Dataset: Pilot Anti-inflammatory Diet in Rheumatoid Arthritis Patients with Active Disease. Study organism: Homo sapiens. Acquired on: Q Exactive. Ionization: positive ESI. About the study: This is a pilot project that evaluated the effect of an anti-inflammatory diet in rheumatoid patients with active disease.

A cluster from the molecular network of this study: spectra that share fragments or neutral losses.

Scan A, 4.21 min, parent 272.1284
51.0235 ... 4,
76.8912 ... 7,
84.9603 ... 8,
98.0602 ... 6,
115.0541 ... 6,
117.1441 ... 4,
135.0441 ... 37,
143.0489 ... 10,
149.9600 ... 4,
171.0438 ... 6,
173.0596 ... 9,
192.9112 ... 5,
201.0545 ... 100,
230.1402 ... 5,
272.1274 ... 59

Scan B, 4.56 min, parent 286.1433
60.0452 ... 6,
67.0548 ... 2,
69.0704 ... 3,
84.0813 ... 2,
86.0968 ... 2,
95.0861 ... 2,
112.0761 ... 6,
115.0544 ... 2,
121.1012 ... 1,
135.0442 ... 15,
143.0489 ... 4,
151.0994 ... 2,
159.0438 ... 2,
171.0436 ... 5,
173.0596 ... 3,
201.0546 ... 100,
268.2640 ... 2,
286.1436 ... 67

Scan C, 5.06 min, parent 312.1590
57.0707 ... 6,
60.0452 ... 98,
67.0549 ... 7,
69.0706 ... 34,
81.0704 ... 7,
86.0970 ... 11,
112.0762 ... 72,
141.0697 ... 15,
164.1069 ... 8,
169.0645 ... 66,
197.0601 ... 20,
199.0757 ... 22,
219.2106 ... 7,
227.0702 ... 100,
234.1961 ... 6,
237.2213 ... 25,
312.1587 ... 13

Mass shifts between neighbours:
A to B: +14.0148, +CH2
B to C: +26.0157, +C2H2

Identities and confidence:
B: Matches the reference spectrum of Piperine. Formula C17H19NO3, ion [M+H]+, structure O=C(C=CC=Cc1ccc2c(c1)OCO2)N1CCCCC1. Compound class: Alkaloids and derivatives.
A: Level 3: C16H17NO3 | [M+H]+ | Piperyline or isomer | O=C(C=CC=Cc1ccc2c(c1)OCO2)N1CCCC1. (Organoheterocyclic compounds > Benzodioxoles)
C: Ion formula C19H22NO3+; adduct and structure open. Class: Benzodioxoles.
